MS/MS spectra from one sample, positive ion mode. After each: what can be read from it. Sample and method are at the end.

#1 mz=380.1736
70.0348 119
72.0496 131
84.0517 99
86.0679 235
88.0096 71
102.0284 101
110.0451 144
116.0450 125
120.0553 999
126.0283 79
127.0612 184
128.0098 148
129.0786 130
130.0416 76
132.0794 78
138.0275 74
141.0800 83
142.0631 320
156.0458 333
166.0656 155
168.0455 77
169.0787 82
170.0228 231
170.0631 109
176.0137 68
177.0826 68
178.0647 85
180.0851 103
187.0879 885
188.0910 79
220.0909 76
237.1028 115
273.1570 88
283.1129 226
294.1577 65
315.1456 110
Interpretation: Level 4: C17H22FN5O4 | [M+H]+. tR 2.7 min.
Peak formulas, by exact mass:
m/z 283.1129 C16H14FN3O+•
m/z 273.1570 C11H21N4O4+ loss of C6H2FN
m/z 187.0879 C8H12FN2O2+ loss of C9H11N3O2
m/z 178.0647 C13H8N+
m/z 177.0826 C10H10FN2+
m/z 168.0455 C8H7FNO2+
m/z 156.0458 C7H7FNO2+
m/z 130.0416 C4H5FN3O+
m/z 128.0098 C3H2N3O3+
m/z 127.0612 C4H7N4O+
m/z 120.0553 C6H6N3+
m/z 116.0450 C3H6N3O2+
m/z 110.0451 C2H8NO4+

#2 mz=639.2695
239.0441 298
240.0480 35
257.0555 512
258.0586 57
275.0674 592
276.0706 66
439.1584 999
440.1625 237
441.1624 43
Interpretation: C35H38F3N2O6+ fits the precursor and fragments; [M+H]+ of C35H37F3N2O6. Structure not assigned. tR 3.3 min.
Peak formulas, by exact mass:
m/z 239.0441 C13H7N2O3+

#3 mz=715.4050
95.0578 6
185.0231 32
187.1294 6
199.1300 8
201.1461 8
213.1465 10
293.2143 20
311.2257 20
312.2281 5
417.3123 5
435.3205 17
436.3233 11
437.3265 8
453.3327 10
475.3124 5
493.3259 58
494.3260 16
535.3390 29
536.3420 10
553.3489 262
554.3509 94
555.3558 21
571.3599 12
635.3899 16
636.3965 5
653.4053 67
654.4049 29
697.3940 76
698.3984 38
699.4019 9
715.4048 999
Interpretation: C38H60NaO11+; most likely C38H60O11 as [M+Na]+. No structure assigned. tR 5.3 min.
Peak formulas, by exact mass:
m/z 715.4048 C38H60NaO11+ (precursor)
m/z 698.3984 C38H59NaO10+•
m/z 697.3940 C38H58NaO10+ loss of H2O
m/z 653.4053 C37H58NaO8+ loss of CH2O3
m/z 635.3899 C37H56NaO7+ loss of CH4O4
m/z 553.3489 C32H50NaO6+ loss of C6H10O5
m/z 535.3390 C32H48NaO5+ loss of C6H12O6

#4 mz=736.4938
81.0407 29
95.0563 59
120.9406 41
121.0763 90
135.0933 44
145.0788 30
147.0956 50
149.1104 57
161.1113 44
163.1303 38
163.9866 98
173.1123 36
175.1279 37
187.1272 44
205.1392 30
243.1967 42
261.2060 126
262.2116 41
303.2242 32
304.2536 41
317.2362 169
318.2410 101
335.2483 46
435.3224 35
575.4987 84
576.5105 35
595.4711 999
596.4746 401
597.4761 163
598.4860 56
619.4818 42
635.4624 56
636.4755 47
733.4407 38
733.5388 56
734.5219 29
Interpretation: [M+H]+ of PE 36:6, C41H70NO8P (rule-based lipid annotation). tR 7.1 min.
Peak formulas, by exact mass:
m/z 636.4755 C37H67NO5P+ loss of C4H4O3
m/z 595.4711 C39H63O4+ loss of C2H8NO4P
m/z 318.2410 C20H32NO2+
m/z 317.2362 C20H31NO2+•
m/z 261.2060 C14H29O4+
m/z 243.1967 C14H27O3+

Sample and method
Species: Gymnopilus sapineus
Instrument: impact HD
Sample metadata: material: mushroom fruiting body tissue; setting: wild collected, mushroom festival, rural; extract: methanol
Dataset: Mount Pisgah Mushrooms 2019 Samples
Repository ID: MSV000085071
